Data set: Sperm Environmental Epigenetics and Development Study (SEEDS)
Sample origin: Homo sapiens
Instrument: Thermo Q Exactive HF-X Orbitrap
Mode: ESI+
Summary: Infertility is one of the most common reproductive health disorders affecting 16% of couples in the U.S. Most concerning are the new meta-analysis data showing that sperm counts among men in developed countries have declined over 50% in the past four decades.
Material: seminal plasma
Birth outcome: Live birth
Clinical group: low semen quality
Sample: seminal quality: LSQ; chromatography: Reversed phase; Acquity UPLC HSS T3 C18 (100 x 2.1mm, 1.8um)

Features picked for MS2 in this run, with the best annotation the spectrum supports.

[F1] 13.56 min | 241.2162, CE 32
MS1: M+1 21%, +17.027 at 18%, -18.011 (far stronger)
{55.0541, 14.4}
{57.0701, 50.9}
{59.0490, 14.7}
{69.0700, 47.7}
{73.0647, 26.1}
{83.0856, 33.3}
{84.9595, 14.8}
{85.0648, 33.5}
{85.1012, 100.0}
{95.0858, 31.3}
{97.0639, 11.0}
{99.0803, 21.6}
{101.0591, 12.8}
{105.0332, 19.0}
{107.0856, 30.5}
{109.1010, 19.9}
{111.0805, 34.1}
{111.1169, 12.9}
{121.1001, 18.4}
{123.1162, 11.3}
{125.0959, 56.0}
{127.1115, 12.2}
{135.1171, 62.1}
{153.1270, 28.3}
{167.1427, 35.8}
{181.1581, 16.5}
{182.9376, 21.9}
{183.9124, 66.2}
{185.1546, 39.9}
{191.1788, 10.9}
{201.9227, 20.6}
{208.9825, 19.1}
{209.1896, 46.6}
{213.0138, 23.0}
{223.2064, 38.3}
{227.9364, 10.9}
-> Ion formula C15H29O2+; adduct and structure open.
Peak formulas, by exact mass: 55.0541 C4H7+; 57.0701 C4H9+; 59.0490 C3H7O+; 69.0700 C5H9+; 73.0647 C4H9O+; 83.0856 C6H11+; 85.0648 C5H9O+; 85.1012 C6H13+; 95.0858 C7H11+; 97.0639 C6H9O+; 99.0803 C6H11O+; 101.0591 C5H9O2+; 107.0856 C8H11+; 109.1010 C8H13+; 111.0805 C7H11O+; 111.1169 C8H15+; 123.1162 C9H15+; 125.0959 C8H13O+; 127.1115 C8H15O+; 153.1270 C10H17O+ (loss of C5H12O); 167.1427 C11H19O+ (loss of C4H10O); 181.1581 C12H21O+ (loss of C3H8O); 185.1546 C11H21O2+ (loss of C4H8); 191.1788 C14H23+ (loss of CH6O2); 209.1896 C14H25O+ (loss of CH4O); 223.2064 C15H27O+ (loss of H2O)

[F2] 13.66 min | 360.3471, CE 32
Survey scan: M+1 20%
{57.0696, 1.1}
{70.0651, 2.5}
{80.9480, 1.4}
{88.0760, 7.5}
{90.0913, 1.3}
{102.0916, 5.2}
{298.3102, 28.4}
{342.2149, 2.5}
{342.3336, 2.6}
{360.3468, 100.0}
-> Likely formula C21H45NO3 ([M+H]+, ion C21H46NO3+). Class: Organonitrogen compounds.
Peak formulas, by exact mass: 57.0696 C4H9+; 70.0651 C4H8N+; 88.0760 C4H10NO+; 90.0913 C4H12NO+; 102.0916 C5H12NO+; 298.3102 C19H40NO+ (loss of C2H6O2); 360.3468 C21H46NO3+ (precursor)
Candidates for C21H45NO3 [M+H]+, with the chance of each: CCCCCCCCCCCCCCCN(CCO)CCOCCO (in silico): 0.22; something else: 0.78

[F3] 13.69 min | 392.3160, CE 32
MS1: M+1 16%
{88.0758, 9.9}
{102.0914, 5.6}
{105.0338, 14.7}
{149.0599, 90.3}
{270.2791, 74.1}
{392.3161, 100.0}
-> Best ion formula, uncertain: C24H42NO3+. Class: Benzene and substituted derivatives.
Peak formulas, by exact mass: 88.0758 C4H10NO+; 102.0914 C5H12NO+; 105.0338 C7H5O+; 149.0599 C9H9O2+; 270.2791 C17H36NO+; 392.3161 C24H42NO3+ (precursor)
Candidates for C24H41NO3 [M+H]+, with the chance of each: CCCCCCCCCCCCCN(CCO)CCOC(=O)c1ccccc1 (in silico): 0.19; something else: 0.81

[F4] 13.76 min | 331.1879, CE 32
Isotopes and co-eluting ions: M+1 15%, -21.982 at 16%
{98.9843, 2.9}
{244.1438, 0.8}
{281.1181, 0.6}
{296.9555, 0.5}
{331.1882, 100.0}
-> Ion formula C18H28NaO4+; adduct and structure open.
Peak formulas, by exact mass: 244.1438 C14H21NaO2+•; 331.1882 C18H28NaO4+ (precursor)

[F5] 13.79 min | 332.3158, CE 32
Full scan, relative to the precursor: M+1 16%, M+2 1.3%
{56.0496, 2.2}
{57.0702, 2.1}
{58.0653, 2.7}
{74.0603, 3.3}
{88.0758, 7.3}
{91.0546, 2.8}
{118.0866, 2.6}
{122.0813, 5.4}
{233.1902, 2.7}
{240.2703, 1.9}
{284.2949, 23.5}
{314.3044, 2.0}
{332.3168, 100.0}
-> Ion formula C19H42NO3+; adduct and structure open. Class: Organonitrogen compounds.
Peak formulas, by exact mass: 56.0496 C3H6N+; 57.0702 C4H9+; 58.0653 C3H8N+; 74.0603 C3H8NO+; 88.0758 C4H10NO+; 91.0546 C7H7+; 118.0866 C5H12NO2+; 122.0813 C4H12NO3+; 284.2949 C18H38NO+ (loss of CH4O2); 332.3168 C19H42NO3+ (precursor)

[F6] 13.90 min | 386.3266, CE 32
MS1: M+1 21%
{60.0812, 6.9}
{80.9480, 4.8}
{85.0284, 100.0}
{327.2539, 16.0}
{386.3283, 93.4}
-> Fragments are those of a acylcarnitine. Mass fits CAR 15:0, C22H43NO4, as [M+H]+. Branching and the place of the chain on the backbone are not determined.
Peak formulas, by exact mass: 60.0812 C3H10N+; 85.0284 C4H5O2+; 327.2539 C19H35O4+ (loss of C3H9N); 386.3283 C22H44NO4+ (precursor)

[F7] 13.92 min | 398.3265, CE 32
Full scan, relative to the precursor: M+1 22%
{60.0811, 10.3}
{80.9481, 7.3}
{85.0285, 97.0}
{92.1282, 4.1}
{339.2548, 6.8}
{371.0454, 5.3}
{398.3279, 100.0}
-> Fragments are those of a acylcarnitine. Mass fits CAR 16:1, C23H43NO4, as [M+H]+.
Peak formulas, by exact mass: 60.0811 C3H10N+; 85.0285 C4H5O2+; 398.3279 C23H44NO4+ (precursor)

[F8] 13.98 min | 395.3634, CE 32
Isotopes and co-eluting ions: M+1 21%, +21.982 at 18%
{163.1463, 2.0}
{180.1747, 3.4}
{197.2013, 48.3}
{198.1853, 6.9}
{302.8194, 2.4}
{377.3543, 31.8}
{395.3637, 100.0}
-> Best ion formula, uncertain: C24H47N2O2+.
Peak formulas, by exact mass: 180.1747 C12H22N+; 197.2013 C12H25N2+; 198.1853 C12H24NO+; 377.3543 C24H45N2O+ (loss of H2O); 395.3637 C24H47N2O2+ (precursor)

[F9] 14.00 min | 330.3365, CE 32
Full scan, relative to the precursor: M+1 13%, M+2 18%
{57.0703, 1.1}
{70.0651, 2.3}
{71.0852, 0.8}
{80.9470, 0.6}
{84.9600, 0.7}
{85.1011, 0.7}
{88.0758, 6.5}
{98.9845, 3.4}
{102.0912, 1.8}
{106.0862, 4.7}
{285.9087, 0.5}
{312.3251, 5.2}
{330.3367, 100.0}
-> Ion formula C20H44NO2+; adduct and structure open.
Peak formulas, by exact mass: 57.0703 C4H9+; 71.0852 C5H11+; 85.1011 C6H13+; 330.3367 C20H44NO2+ (precursor)

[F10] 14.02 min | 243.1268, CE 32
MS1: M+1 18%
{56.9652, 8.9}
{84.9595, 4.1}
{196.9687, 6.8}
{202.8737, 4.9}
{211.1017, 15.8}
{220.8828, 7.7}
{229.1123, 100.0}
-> No confident match or formula.

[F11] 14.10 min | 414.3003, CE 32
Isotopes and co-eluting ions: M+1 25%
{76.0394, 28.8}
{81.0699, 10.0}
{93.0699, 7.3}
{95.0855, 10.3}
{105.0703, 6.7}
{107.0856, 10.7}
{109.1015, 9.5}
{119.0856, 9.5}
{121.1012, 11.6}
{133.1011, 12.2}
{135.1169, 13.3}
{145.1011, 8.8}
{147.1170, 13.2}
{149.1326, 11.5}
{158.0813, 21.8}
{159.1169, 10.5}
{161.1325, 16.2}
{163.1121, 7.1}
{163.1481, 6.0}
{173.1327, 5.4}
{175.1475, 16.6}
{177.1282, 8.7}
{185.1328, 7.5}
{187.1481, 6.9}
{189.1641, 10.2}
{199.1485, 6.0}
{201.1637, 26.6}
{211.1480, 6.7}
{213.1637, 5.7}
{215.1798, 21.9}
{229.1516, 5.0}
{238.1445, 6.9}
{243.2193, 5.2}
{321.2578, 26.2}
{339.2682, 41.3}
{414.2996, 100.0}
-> Ion formula C26H40NO3+; adduct and structure open. Class: Steroids and steroid derivatives.
Peak formulas, by exact mass: 76.0394 C2H6NO2+; 81.0699 C6H9+; 93.0699 C7H9+; 95.0855 C7H11+; 105.0703 C8H9+; 107.0856 C8H11+; 109.1015 C8H13+; 119.0856 C9H11+; 121.1012 C9H13+; 133.1011 C10H13+; 135.1169 C10H15+; 145.1011 C11H13+; 147.1170 C11H15+; 149.1326 C11H17+; 158.0813 C7H12NO3+; 159.1169 C12H15+; 161.1325 C12H17+; 163.1121 C11H15O+; 163.1481 C12H19+; 173.1327 C13H17+; 175.1475 C13H19+; 177.1282 C12H17O+; 185.1328 C14H17+; 187.1481 C14H19+; 189.1641 C14H21+; 199.1485 C15H19+; 201.1637 C15H21+; 211.1480 C16H19+; 213.1637 C16H21+; 215.1798 C16H23+; 238.1445 C13H20NO3+; 321.2578 C24H33+ (loss of C2H7NO3); 339.2682 C24H35O+ (loss of C2H5NO2); 414.2996 C26H40NO3+ (precursor)

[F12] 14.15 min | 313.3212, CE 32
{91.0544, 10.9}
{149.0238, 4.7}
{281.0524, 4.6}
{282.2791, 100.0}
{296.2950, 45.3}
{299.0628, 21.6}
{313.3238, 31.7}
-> Likely formula C19H40N2O ([M+H]+, ion C19H41N2O+).
Peak formulas, by exact mass: 91.0544 C7H7+; 282.2791 C18H36NO+ (loss of CH5N); 296.2950 C19H38NO+ (loss of NH3); 313.3238 C19H41N2O+ (precursor)

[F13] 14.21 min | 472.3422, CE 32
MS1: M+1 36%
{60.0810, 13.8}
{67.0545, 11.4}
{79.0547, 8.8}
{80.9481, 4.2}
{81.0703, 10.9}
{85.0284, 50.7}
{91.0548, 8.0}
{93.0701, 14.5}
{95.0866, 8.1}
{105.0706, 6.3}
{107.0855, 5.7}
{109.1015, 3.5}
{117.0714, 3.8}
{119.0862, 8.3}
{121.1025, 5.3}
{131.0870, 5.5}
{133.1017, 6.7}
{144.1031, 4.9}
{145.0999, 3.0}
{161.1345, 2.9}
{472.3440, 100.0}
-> Tentative: CAR 22:6 (C29H46NO4, [M]+). Double-bond position and branching are not determined. Compound class: acylcarnitine.
Peak formulas, by exact mass: 79.0547 C6H7+; 81.0703 C6H9+; 85.0284 C4H5O2+; 91.0548 C7H7+; 93.0701 C7H9+; 107.0855 C8H11+; 472.3440 C29H46NO4+ (precursor)

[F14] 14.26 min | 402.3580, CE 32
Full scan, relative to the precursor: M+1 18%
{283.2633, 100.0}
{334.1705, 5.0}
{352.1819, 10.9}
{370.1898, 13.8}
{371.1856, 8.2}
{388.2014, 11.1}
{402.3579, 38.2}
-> Ion formula C23H48NO4+; adduct and structure open.
Peak formulas, by exact mass: 283.2633 C18H35O2+; 402.3579 C23H48NO4+ (precursor)
Candidates, with the chance of each: 2-hexadecanoyloxyethyl-bis(2-hydroxyethyl)-methylazanium, CCCCCCCCCCCCCCCC(=O)OCC[N+](C)(CCO)CCO as [M]+: 0.45; 2-(2-prop-2-enoxyethoxy)ethyl hexadecanoate, C=CCOCCOCCOC(=O)CCCCCCCCCCCCCCC as [M+NH4]+: 0.05; 2-[2-[2-(methylamino)ethoxy]ethoxy]ethyl hexadecanoate, CCCCCCCCCCCCCCCC(=O)OCCOCCOCCNC as [M+H]+: 0.05; something else: 0.45

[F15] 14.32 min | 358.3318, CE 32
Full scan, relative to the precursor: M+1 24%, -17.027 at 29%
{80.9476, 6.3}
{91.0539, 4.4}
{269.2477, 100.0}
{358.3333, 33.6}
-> Ion formula C21H44NO3+; adduct and structure open.
Peak formulas, by exact mass: 91.0539 C7H7+; 269.2477 C17H33O2+ (loss of C4H11NO); 358.3333 C21H44NO3+ (precursor)

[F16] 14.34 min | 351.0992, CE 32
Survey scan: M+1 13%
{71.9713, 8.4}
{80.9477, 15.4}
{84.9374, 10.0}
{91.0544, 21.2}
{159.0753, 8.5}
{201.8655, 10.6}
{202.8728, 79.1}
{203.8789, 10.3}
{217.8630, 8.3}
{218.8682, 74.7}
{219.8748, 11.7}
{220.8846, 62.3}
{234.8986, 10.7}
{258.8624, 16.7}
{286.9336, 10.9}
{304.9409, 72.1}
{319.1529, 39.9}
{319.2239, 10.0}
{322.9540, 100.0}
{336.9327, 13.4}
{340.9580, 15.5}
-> Unassigned.

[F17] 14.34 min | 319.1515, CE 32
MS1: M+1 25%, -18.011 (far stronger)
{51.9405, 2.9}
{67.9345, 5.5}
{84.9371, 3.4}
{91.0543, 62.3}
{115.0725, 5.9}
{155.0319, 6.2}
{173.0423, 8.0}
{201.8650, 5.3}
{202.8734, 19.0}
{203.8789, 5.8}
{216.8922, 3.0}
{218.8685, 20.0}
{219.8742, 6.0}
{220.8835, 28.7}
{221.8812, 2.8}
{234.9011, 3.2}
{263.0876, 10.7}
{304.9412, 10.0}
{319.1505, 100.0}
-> No annotation.

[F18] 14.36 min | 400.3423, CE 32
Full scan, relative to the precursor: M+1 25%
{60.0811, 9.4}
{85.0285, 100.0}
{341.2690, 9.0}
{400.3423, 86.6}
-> Ion formula C23H46NO4+; adduct and structure open. Class: Fatty Acyls.
Peak formulas, by exact mass: 60.0811 C3H10N+; 85.0285 C4H5O2+; 341.2690 C20H37O4+ (loss of C3H9N); 400.3423 C23H46NO4+ (precursor)
